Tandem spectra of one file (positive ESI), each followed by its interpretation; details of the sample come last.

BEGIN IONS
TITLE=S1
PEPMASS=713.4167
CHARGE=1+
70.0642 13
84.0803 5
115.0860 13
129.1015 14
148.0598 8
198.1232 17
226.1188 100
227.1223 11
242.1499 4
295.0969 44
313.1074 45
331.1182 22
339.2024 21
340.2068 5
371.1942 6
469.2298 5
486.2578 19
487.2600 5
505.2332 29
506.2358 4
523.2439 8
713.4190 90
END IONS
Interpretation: Ion C32H57N8O10+, likely [M+H]+ of C32H56N8O10; structure open. Class: Carboxylic acids and derivatives. Estimated probability 0.99. Retention 3.7 min.
Peaks: m/z 713.4190 C32H57N8O10+ (precursor); m/z 523.2439 C18H35N8O10+; m/z 505.2332 C18H33N8O9+; m/z 469.2298 C21H33N4O8+; m/z 242.1499 C11H20N3O3+; m/z 226.1188 C10H16N3O3+; m/z 198.1232 C9H16N3O2+; m/z 148.0598 C5H10NO4+; m/z 129.1015 C6H13N2O+; m/z 115.0860 C5H11N2O+; m/z 84.0803 C5H10N+; m/z 70.0642 C4H8N+

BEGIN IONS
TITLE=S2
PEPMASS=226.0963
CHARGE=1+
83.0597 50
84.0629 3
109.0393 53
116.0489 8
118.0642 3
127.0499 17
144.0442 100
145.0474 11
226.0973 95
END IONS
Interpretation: Ion C13H12N3O+, likely [M+H]+ of C13H11N3O; structure open. Class: Indoles and derivatives. Estimated probability 1.00. Retention 3.8 min.
Ranked candidates for C13H11N3O [M+H]+: 1H-indol-3-yl-(1-methylimidazol-2-yl)methanone, Cn1ccnc1C(=O)c1c[nH]c2ccccc12: 0.10; something else: 0.90
Peaks: m/z 226.0973 C13H12N3O+ (precursor); m/z 144.0442 C9H6NO+ loss of C4H6N2; m/z 116.0489 C8H6N+; m/z 109.0393 C5H5N2O+; m/z 83.0597 C4H7N2+

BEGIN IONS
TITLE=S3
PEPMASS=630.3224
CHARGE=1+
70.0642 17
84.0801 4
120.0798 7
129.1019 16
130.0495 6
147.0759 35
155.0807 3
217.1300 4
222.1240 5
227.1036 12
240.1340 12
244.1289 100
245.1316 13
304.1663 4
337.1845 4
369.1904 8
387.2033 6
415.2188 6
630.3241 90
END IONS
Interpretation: Ion C30H44N7O8+, likely [M+H]+ of C30H43N7O8; structure open. Class: Polypeptides. Estimated probability 0.98. Retention 3.9 min.
Ranked candidates for C30H43N7O8 [M+H]+: NCCCCC(NC(=O)C1CCC(=O)N1)C(=O)NC(Cc1ccccc1)C(=O)N1CCCC1C(=O)NC(CCC(N)=O)C(=O)O (in silico): 0.23; something else: 0.77
Peaks: m/z 630.3241 C30H44N7O8+ (precursor); m/z 240.1340 C11H18N3O3+; m/z 227.1036 C11H11N6+; m/z 147.0759 C5H11N2O3+; m/z 130.0495 C5H8NO3+; m/z 129.1019 C6H13N2O+; m/z 120.0798 C8H10N+; m/z 70.0642 C4H8N+

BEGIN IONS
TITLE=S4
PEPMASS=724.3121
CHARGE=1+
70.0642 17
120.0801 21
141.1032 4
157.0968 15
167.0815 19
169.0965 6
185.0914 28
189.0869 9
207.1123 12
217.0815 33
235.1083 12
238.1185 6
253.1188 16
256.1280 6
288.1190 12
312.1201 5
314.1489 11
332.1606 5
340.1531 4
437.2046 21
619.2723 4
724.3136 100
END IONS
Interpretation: Ion C31H46N7O13+, likely [M+H]+ of C31H45N7O13; structure open. Class: Polypeptides. Estimated probability 0.92. Retention 3.9 min.
Ranked candidates for C31H45N7O13 [M+H]+: CC(NC(=O)C(CC(=O)O)NC(=O)C(N)C(C)O)C(=O)N1CCCC1C(=O)NC(CO)C(=O)NC(Cc1ccccc1)C(=O)NC(CO)C(=O)O (in silico): 0.20; something else: 0.80
Peaks: m/z 724.3136 C31H46N7O13+ (precursor); m/z 619.2723 C28H39N6O10+; m/z 314.1489 C17H20N3O3+; m/z 238.1185 C11H16N3O3+; m/z 235.1083 C12H15N2O3+; m/z 207.1123 C11H15N2O2+; m/z 185.0914 C8H13N2O3+; m/z 169.0965 C8H13N2O2+; m/z 167.0815 C8H11N2O2+; m/z 157.0968 C7H13N2O2+; m/z 120.0801 C8H10N+; m/z 70.0642 C4H8N+

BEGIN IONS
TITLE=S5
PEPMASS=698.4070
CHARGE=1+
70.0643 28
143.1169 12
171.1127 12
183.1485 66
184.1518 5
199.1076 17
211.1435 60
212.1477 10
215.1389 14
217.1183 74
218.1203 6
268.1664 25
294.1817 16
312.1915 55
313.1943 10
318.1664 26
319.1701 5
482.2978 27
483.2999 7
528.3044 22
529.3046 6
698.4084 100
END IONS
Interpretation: Ion C32H56N7O10+, likely [M+H]+ of C32H55N7O10; structure open. Class: Polypeptides. Estimated probability 0.97. Retention 4.1 min.
Peaks: m/z 698.4084 C32H56N7O10+ (precursor); m/z 482.2978 C23H40N5O6+; m/z 215.1389 C10H19N2O3+; m/z 211.1435 C11H19N2O2+; m/z 199.1076 C9H15N2O3+; m/z 183.1485 C10H19N2O+; m/z 171.1127 C8H15N2O2+; m/z 143.1169 C7H15N2O+; m/z 70.0643 C4H8N+

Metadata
Species: Burkholderia
Instrument: impact
Sample metadata: extract: ethyl acetate; medium: LB; time: 48 h; strain: Burkholderia cenocepacia J2315; treatment: untreated control
Study: Burkholderia trimethoprim LB
Accession: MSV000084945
